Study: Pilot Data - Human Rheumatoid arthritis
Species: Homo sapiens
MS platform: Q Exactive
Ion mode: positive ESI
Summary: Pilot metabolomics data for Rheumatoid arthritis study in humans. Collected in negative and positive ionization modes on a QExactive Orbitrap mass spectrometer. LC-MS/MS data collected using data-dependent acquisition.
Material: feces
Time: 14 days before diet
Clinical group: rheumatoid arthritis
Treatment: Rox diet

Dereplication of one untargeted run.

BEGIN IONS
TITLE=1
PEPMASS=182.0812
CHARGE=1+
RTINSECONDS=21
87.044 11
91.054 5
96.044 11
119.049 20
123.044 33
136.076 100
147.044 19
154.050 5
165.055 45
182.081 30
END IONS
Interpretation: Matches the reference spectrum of Tyrosine. Formula C9H11NO3, ion [M+H]+, structure NC(Cc1ccc(O)cc1)C(=O)O. Isomers are not excluded. Compound class: Organic acids and derivatives > Carboxylic acids and derivatives.
Assigned peaks: 182.081 C9H12NO3+ (precursor); 165.055 C9H9O3+ (NH3 lost); 147.044 C9H7O2+ (H2O + NH3 lost); 136.076 C8H10NO+ (CH2O2 lost); 123.044 C7H7O2+ (C2H5NO lost); 119.049 C8H7O+ (CH5NO2 lost); 91.054 C7H7+ (C2H5NO3 lost)

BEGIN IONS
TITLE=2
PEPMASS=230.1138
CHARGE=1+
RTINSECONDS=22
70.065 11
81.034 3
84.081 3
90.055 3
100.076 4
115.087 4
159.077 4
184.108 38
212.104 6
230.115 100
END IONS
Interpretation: Composition C9H16N3O4+; not identified further.
Assigned peaks: 230.115 C9H16N3O4+ (precursor); 184.108 C8H14N3O2+ (CH2O2 lost); 159.077 C6H11N2O3+ (C3H5NO lost); 115.087 C5H11N2O+ (C4H5NO3 lost); 100.076 C5H10NO+ (C4H6N2O3 lost); 90.055 C3H8NO2+ (C6H8N2O2 lost); 84.081 C5H10N+ (C4H6N2O4 lost); 81.034 C5H5O+ (C4H11N3O3 lost); 70.065 C4H8N+ (C5H8N2O4 lost)

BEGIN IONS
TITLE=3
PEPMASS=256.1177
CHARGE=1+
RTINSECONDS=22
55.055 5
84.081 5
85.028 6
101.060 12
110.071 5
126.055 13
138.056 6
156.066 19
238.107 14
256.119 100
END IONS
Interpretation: Composition C12H18NO5+; not identified further.
Assigned peaks: 256.119 C12H18NO5+ (precursor); 238.107 C12H16NO4+ (H2O lost); 156.066 C7H10NO3+ (C5H8O2 lost); 138.056 C7H8NO2+ (C5H10O3 lost); 126.055 C6H8NO2+ (C6H10O3 lost); 101.060 C5H9O2+ (C7H9NO3 lost); 85.028 C4H5O2+ (C8H13NO3 lost); 84.081 C5H10N+ (C7H8O5 lost); 55.055 C4H7+

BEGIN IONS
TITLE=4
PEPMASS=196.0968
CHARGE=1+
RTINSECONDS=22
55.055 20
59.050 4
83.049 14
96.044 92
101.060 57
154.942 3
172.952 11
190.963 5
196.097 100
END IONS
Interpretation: Composition C10H14NO3+; not identified further.
Assigned peaks: 196.097 C10H14NO3+ (precursor); 101.060 C5H9O2+ (C5H5NO lost); 96.044 C5H6NO+ (C5H8O2 lost); 83.049 C5H7O+ (C5H7NO2 lost); 55.055 C4H7+ (C6H7NO3 lost)

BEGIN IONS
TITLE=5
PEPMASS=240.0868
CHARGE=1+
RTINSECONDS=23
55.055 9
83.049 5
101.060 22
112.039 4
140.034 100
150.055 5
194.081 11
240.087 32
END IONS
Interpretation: Ion C11H14NO5+, likely [M+H]+ of C11H13NO5; structure open. Class: Pyridines and derivatives.
Assigned peaks: 240.087 C11H14NO5+ (precursor); 194.081 C10H12NO3+ (CH2O2 lost); 150.055 C8H8NO2+ (C3H6O3 lost); 140.034 C6H6NO3+ (C5H8O2 lost); 101.060 C5H9O2+ (C6H5NO3 lost); 83.049 C5H7O+ (C6H7NO4 lost); 55.055 C4H7+ (C7H7NO5 lost)

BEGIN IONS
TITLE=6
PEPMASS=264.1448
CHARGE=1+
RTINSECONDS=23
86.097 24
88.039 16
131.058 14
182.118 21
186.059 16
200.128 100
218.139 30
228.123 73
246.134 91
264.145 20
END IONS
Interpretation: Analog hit: a known compound | CC(C)CC(NC(C=O)C(O)C(O)C(O)CO)C(=O)O | [M+H]+ | delta -30.0106 | -CH2O. So [M+H]+ of C11H21NO6. Treat the relationship as a lead only.
Assigned peaks: 264.145 C11H22NO6+ (precursor); 246.134 C11H20NO5+ (H2O lost); 228.123 C11H18NO4+ (2 H2O lost); 218.139 C10H20NO4+ (CH2O2 lost); 200.128 C10H18NO3+ (CH2O2 + H2O lost); 182.118 C10H16NO2+ (CH6O4 lost); 88.039 C3H6NO2+ (C8H16O4 lost); 86.097 C5H12N+ (C6H10O6 lost)

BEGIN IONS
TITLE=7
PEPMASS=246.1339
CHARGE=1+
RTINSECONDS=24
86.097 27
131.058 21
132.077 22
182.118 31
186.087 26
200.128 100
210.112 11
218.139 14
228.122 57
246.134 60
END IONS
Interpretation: Composition C11H20NO5+; not identified further. Class: Carboxylic acids and derivatives.
Assigned peaks: 246.134 C11H20NO5+ (precursor); 218.139 C10H20NO4+ (CO lost); 210.112 C11H16NO3+ (2 H2O lost); 200.128 C10H18NO3+ (CH2O2 lost); 182.118 C10H16NO2+ (CH2O2 + H2O lost); 86.097 C5H12N+ (C6H8O5 lost)

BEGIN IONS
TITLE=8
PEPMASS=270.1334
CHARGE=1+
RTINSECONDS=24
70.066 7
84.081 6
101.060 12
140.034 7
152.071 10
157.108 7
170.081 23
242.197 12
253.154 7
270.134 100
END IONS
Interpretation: Composition C13H20NO5+; not identified further. This ion alone may not settle the call.
Assigned peaks: 270.134 C13H20NO5+ (precursor); 170.081 C8H12NO3+ (C5H8O2 lost); 152.071 C8H10NO2+ (C5H10O3 lost); 140.034 C6H6NO3+ (C7H14O2 lost); 101.060 C5H9O2+ (C8H11NO3 lost); 84.081 C5H10N+ (C8H10O5 lost); 70.066 C4H8N+

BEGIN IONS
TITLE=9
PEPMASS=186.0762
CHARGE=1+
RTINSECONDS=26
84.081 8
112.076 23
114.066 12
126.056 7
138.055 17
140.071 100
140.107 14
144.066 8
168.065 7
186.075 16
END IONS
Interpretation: Composition C8H12NO4+; not identified further.
Assigned peaks: 186.075 C8H12NO4+ (precursor); 168.065 C8H10NO3+ (H2O lost); 144.066 C6H10NO3+ (C2H2O lost); 140.071 C7H10NO2+ (CH2O2 lost); 138.055 C7H8NO2+ (CH4O2 lost); 112.076 C6H10NO+ (C2H2O3 lost); 84.081 C5H10N+ (C3H2O4 lost)

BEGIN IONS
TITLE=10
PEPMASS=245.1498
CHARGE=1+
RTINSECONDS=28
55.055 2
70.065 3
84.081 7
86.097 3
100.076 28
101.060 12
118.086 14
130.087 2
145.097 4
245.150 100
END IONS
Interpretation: Composition C11H21N2O4+; not identified further. Class: Carboxylic acids and derivatives.
Assigned peaks: 245.150 C11H21N2O4+ (precursor); 145.097 C6H13N2O2+ (C5H8O2 lost); 130.087 C6H12NO2+ (C5H9NO2 lost); 118.086 C5H12NO2+ (C6H9NO2 lost); 101.060 C5H9O2+ (C6H12N2O2 lost); 100.076 C5H10NO+ (C6H11NO3 lost); 86.097 C5H12N+ (C6H9NO4 lost); 84.081 C5H10N+ (C6H11NO4 lost); 70.065 C4H8N+ (C7H13NO4 lost); 55.055 C4H7+ (C7H14N2O4 lost)

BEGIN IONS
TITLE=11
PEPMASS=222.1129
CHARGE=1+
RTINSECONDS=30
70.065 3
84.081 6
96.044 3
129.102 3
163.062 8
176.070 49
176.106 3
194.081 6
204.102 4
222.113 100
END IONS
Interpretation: Composition C12H16NO3+; not identified further.
Assigned peaks: 222.113 C12H16NO3+ (precursor); 204.102 C12H14NO2+ (H2O lost); 194.081 C10H12NO3+ (C2H4 lost); 176.106 C11H14NO+ (CH2O2 lost); 176.070 C10H10NO2+ (C2H6O lost); 163.062 C9H9NO2+•; 96.044 C5H6NO+ (C7H10O2 lost); 84.081 C5H10N+ (C7H6O3 lost); 70.065 C4H8N+ (C8H8O3 lost)

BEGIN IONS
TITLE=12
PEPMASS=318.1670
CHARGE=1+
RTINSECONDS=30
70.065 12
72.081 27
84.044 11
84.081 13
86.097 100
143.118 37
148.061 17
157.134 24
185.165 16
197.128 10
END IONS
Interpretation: Ion C13H24N3O6+, likely [M+H]+ of C13H23N3O6; structure open. Class: Polypeptides.
Assigned peaks: 197.128 C10H17N2O2+ (C3H7NO4 lost); 185.165 C10H21N2O+ (C3H3NO5 lost); 157.134 C8H17N2O+ (C5H7NO5 lost); 148.061 C5H10NO4+ (C8H14N2O2 lost); 143.118 C7H15N2O+ (C6H9NO5 lost); 86.097 C5H12N+; 84.081 C5H10N+; 84.044 C4H6NO+; 72.081 C4H10N+; 70.065 C4H8N+

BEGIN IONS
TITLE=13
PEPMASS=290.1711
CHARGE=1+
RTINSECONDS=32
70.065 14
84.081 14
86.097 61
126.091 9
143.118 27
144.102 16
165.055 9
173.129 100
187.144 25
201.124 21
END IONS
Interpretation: Ion C12H24N3O5+, likely [M+H]+ of C12H23N3O5; structure open.
Chance of each structure for C12H23N3O5 [M+H]+: Gly-Thr-Ile, CCC(C)C(NC(=O)C(NC(=O)CN)C(C)O)C(=O)O: 0.08; Ser-Ala-Ile, CCC(C)C(NC(=O)C(C)NC(=O)C(N)CO)C(=O)O: 0.04; Gly-Ile-Thr, CCC(C)C(NC(=O)CN)C(=O)NC(C(=O)O)C(C)O: 0.04; none of these: 0.84
Assigned peaks: 201.124 C9H17N2O3+ (C3H7NO2 lost); 187.144 C9H19N2O2+ (C3H5NO3 lost); 173.129 C8H17N2O2+ (C4H7NO3 lost); 165.055 C9H9O3+ (C3H15N3O2 lost); 144.102 C7H14NO2+ (C5H10N2O3 lost); 143.118 C7H15N2O+ (C5H9NO4 lost); 126.091 C7H12NO+ (C5H12N2O4 lost); 86.097 C5H12N+; 84.081 C5H10N+; 70.065 C4H8N+

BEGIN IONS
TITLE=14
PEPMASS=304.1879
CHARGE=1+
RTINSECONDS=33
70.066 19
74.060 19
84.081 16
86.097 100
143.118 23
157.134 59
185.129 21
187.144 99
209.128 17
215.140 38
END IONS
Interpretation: Ion C13H26N3O5+, likely [M+H]+ of C13H25N3O5; structure open. Class: Polypeptides.
Chance of each structure for C13H25N3O5 [M+H]+: Ile-Ala-Thr, CCC(C)C(N)C(=O)NC(C)C(=O)NC(C(=O)O)C(C)O: 0.23; Leu-Ala-Thr, CC(C)CC(N)C(=O)NC(C)C(=O)NC(C(=O)O)C(C)O: 0.06; none of these: 0.71
Assigned peaks: 215.140 C10H19N2O3+ (C3H7NO2 lost); 209.128 C11H17N2O2+ (C2H9NO3 lost); 187.144 C9H19N2O2+ (C4H7NO3 lost); 185.129 C9H17N2O2+ (C4H9NO3 lost); 157.134 C8H17N2O+ (C5H9NO4 lost); 143.118 C7H15N2O+ (C6H11NO4 lost); 86.097 C5H12N+; 84.081 C5H10N+; 74.060 C3H8NO+; 70.066 C4H8N+

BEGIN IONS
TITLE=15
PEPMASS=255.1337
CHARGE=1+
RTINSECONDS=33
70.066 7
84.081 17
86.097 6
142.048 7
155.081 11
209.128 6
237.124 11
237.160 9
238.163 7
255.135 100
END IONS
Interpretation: Composition C12H19N2O4+; not identified further.
Assigned peaks: 255.135 C12H19N2O4+ (precursor); 237.124 C12H17N2O3+ (H2O lost); 209.128 C11H17N2O2+ (CH2O2 lost); 155.081 C7H11N2O2+ (C5H8O2 lost); 86.097 C5H12N+ (C7H7NO4 lost); 84.081 C5H10N+ (C7H9NO4 lost); 70.066 C4H8N+ (C8H11NO4 lost)

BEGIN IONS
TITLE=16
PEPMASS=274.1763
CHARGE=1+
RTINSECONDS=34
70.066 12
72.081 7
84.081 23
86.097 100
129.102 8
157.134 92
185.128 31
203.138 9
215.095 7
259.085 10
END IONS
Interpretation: Ion C12H24N3O4+, likely [M+H]+ of C12H23N3O4; structure open. Class: Polypeptides.
Chance of each structure for C12H23N3O4 [M+H]+: Ile-Ala-Ala, CCC(C)C(N)C(=O)NC(C)C(=O)NC(C)C(=O)O: 0.15; Leu-Ala-Ala, CC(C)CC(N)C(=O)NC(C)C(=O)NC(C)C(=O)O: 0.11; none of these: 0.74
Assigned peaks: 203.138 C9H19N2O3+ (C3H5NO lost); 185.128 C9H17N2O2+ (C3H7NO2 lost); 157.134 C8H17N2O+ (C4H7NO3 lost); 129.102 C6H13N2O+ (C6H11NO3 lost); 86.097 C5H12N+ (C7H12N2O4 lost); 84.081 C5H10N+ (C7H14N2O4 lost); 72.081 C4H10N+; 70.066 C4H8N+

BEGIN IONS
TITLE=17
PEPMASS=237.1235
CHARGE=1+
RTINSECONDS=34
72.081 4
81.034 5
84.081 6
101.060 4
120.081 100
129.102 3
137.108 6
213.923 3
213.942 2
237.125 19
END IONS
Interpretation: Composition C12H17N2O3+; not identified further. Class: Carboxylic acids and derivatives.
Assigned peaks: 237.125 C12H17N2O3+ (precursor); 137.108 C8H13N2+ (C4H4O3 lost); 120.081 C8H10N+ (C4H7NO3 lost); 101.060 C5H9O2+ (C7H8N2O lost); 84.081 C5H10N+ (C7H7NO3 lost); 81.034 C5H5O+ (C7H12N2O2 lost); 72.081 C4H10N+ (C8H7NO3 lost)

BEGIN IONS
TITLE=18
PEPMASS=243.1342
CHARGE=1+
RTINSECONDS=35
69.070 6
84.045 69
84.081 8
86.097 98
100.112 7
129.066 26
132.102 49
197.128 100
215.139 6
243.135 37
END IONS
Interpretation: Ion C11H19N2O4+, likely [M+H]+ of C11H18N2O4; structure open. Class: Carboxylic acids and derivatives.
Chance of each structure for C11H18N2O4 [M+H]+: 3-(5-butan-2-yl-3,6-dioxopiperazin-2-yl)propanoic acid, CCC(C)C1NC(=O)C(CCC(=O)O)NC1=O: 0.07; PyroglutamylIsoleucine, CCC(C)C(NC(=O)C1CCC(=O)N1)C(=O)O: 0.06; Pyroglutamylleucine, CC(C)CC(NC(=O)C1CCC(=O)N1)C(=O)O: 0.05; none of these: 0.82
Assigned peaks: 243.135 C11H19N2O4+ (precursor); 215.139 C10H19N2O3+ (CO lost); 197.128 C10H17N2O2+ (CH2O2 lost); 132.102 C6H14NO2+ (C5H5NO2 lost); 129.066 C5H9N2O2+ (C6H10O2 lost); 100.112 C6H14N+ (C5H5NO4 lost); 86.097 C5H12N+ (C6H7NO4 lost); 84.081 C5H10N+ (C6H9NO4 lost); 84.045 C4H6NO+ (C7H13NO3 lost); 69.070 C5H9+ (C6H10N2O4 lost)

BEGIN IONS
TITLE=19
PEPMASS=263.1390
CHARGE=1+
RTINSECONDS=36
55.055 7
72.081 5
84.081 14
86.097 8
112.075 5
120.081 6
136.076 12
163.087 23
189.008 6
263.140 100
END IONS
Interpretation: Composition C14H19N2O3+; not identified further.
Assigned peaks: 263.140 C14H19N2O3+ (precursor); 163.087 C9H11N2O+ (C5H8O2 lost); 136.076 C8H10NO+ (C6H9NO2 lost); 120.081 C8H10N+ (C6H9NO3 lost); 112.075 C6H10NO+ (C8H9NO2 lost); 86.097 C5H12N+ (C9H7NO3 lost); 84.081 C5H10N+ (C9H9NO3 lost); 72.081 C4H10N+ (C10H9NO3 lost); 55.055 C4H7+

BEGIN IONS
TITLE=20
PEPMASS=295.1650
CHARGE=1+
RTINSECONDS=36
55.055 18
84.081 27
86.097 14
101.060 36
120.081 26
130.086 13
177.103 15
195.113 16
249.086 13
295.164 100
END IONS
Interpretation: Composition C15H23N2O4+; not identified further.
Chance of each structure for C15H22N2O4 [M+H]+: NCCCCC(NC(Cc1ccccc1)C(=O)O)C(=O)O: 0.11; none of these: 0.89
Assigned peaks: 295.164 C15H23N2O4+ (precursor); 195.113 C10H15N2O2+ (C5H8O2 lost); 177.103 C10H13N2O+ (C5H10O3 lost); 130.086 C6H12NO2+ (C9H11NO2 lost); 120.081 C8H10N+ (C7H13NO4 lost); 101.060 C5H9O2+ (C10H14N2O2 lost); 86.097 C5H12N+; 84.081 C5H10N+; 55.055 C4H7+

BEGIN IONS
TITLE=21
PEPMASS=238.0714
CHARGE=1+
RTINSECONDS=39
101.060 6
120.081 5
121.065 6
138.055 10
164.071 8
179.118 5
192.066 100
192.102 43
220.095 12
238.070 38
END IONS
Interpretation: Ion C11H12NO5+, likely [M+H]+ of C11H11NO5; structure open.
Assigned peaks: 238.070 C11H12NO5+ (precursor); 192.066 C10H10NO3+ (CH2O2 lost); 164.071 C9H10NO2+ (C2H2O3 lost); 138.055 C7H8NO2+ (C4H4O3 lost); 121.065 C8H9O+ (C3H3NO4 lost); 120.081 C8H10N+ (C3H2O5 lost); 101.060 C5H9O2+ (C6H3NO3 lost)

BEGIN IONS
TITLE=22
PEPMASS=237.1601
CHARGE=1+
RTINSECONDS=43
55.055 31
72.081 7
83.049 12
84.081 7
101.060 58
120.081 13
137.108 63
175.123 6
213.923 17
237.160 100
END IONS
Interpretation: Composition C13H21N2O2+; not identified further.
Assigned peaks: 237.160 C13H21N2O2+ (precursor); 175.123 C11H15N2+ (C2H6O2 lost); 137.108 C8H13N2+ (C5H8O2 lost); 120.081 C8H10N+ (C5H11NO2 lost); 101.060 C5H9O2+ (C8H12N2 lost); 84.081 C5H10N+ (C8H11NO2 lost); 83.049 C5H7O+ (C8H14N2O lost); 72.081 C4H10N+ (C9H11NO2 lost); 55.055 C4H7+ (C9H14N2O2 lost)

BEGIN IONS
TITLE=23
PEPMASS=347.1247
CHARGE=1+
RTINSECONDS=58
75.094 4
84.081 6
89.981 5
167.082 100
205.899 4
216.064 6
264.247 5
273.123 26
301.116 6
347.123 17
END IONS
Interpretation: Ion C17H19N2O6+, likely [M+H]+ of C17H18N2O6; structure open.
Assigned peaks: 347.123 C17H19N2O6+ (precursor); 273.123 C15H17N2O3+ (C2H2O3 lost); 167.082 C8H11N2O2+ (C9H8O4 lost); 84.081 C5H10N+

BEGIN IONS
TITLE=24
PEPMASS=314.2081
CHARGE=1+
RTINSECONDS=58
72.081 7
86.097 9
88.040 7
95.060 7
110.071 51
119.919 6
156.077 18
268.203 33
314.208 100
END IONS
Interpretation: Composition C15H28N3O4+; not identified further.
Assigned peaks: 314.208 C15H28N3O4+ (precursor); 268.203 C14H26N3O2+ (CH2O2 lost); 156.077 C6H10N3O2+ (C9H18O2 lost); 110.071 C5H8N3+; 95.060 C5H7N2+; 88.040 C3H6NO2+; 86.097 C5H12N+; 72.081 C4H10N+

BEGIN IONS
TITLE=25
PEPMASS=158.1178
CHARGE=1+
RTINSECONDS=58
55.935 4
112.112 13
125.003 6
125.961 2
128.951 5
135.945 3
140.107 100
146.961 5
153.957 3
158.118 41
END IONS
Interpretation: Composition C8H16NO2+; not identified further.
Assigned peaks: 158.118 C8H16NO2+ (precursor); 140.107 C8H14NO+ (H2O lost); 112.112 C7H14N+ (CH2O2 lost)

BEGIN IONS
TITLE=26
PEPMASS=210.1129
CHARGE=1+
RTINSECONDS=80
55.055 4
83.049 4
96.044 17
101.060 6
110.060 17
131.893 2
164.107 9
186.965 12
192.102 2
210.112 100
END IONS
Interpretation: Composition C11H16NO3+; not identified further.
Assigned peaks: 210.112 C11H16NO3+ (precursor); 192.102 C11H14NO2+ (H2O lost); 164.107 C10H14NO+ (CH2O2 lost); 110.060 C6H8NO+ (C5H8O2 lost); 101.060 C5H9O2+ (C6H7NO lost); 96.044 C5H6NO+ (C6H10O2 lost); 83.049 C5H7O+ (C6H9NO2 lost); 55.055 C4H7+ (C7H9NO3 lost)

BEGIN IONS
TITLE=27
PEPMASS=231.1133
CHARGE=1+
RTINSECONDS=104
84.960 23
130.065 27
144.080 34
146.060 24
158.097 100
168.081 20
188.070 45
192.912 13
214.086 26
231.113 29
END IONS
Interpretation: Formula C13H14N2O2, ion [M+H]+. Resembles Tetrahydroharman-3-carboxylic acid ([nH]1c2c(c3ccccc13)CC(C(=O)O)NC2C) but not peak for peak; possibly an isomer. Belongs to Alkaloids and derivatives > Harmala alkaloids.
Assigned peaks: 231.113 C13H15N2O2+ (precursor); 214.086 C13H12NO2+ (NH3 lost); 188.070 C11H10NO2+ (C2H5N lost); 168.081 C12H10N+ (CH5NO2 lost); 158.097 C11H12N+ (C2H3NO2 lost); 146.060 C9H8NO+ (C4H7NO lost); 144.080 C10H10N+ (C3H5NO2 lost); 130.065 C9H8N+ (C4H7NO2 lost)

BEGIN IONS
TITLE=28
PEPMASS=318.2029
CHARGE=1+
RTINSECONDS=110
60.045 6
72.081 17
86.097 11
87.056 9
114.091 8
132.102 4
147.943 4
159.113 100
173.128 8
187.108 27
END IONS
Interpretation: Ion C14H28N3O5+, likely [M+H]+ of C14H27N3O5; structure open. Class: Carboxylic acids and derivatives.
Chance of each structure for C14H27N3O5 [M+H]+: Ser-Val-Leu, CC(C)CC(NC(=O)C(NC(=O)C(N)CO)C(C)C)C(=O)O: 0.15; Ser-Val-Ile, CCC(C)C(NC(=O)C(NC(=O)C(N)CO)C(C)C)C(=O)O: 0.12; none of these: 0.73
Assigned peaks: 187.108 C8H15N2O3+ (C6H13NO2 lost); 173.128 C8H17N2O2+ (C6H11NO3 lost); 159.113 C7H15N2O2+ (C7H13NO3 lost); 132.102 C6H14NO2+ (C8H14N2O3 lost); 114.091 C6H12NO+; 87.056 C3H7N2O+; 86.097 C5H12N+; 72.081 C4H10N+; 60.045 C2H6NO+

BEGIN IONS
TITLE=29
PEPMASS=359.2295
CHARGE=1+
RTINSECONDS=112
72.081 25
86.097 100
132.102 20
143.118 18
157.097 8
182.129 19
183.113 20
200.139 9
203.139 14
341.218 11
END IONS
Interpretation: Ion C16H31N4O5+, likely [M+H]+ of C16H30N4O5; structure open. Class: Polypeptides.
Assigned peaks: 341.218 C16H29N4O4+ (H2O lost); 203.139 C9H19N2O3+ (C7H12N2O2 lost); 200.139 C9H18N3O2+ (C7H13NO3 lost); 183.113 C9H15N2O2+ (C7H16N2O3 lost); 182.129 C9H16N3O+ (C7H15NO4 lost); 157.097 C7H13N2O2+; 143.118 C7H15N2O+; 132.102 C6H14NO2+; 86.097 C5H12N+; 72.081 C4H10N+

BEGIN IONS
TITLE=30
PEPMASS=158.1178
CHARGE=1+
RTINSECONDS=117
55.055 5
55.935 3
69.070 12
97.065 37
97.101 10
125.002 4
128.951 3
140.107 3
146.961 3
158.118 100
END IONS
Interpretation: Composition C8H16NO2+; not identified further.
Assigned peaks: 158.118 C8H16NO2+ (precursor); 140.107 C8H14NO+ (H2O lost); 97.101 C7H13+ (CH3NO2 lost); 97.065 C6H9O+ (C2H7NO lost); 69.070 C5H9+ (C3H7NO2 lost); 55.055 C4H7+ (C4H9NO2 lost)
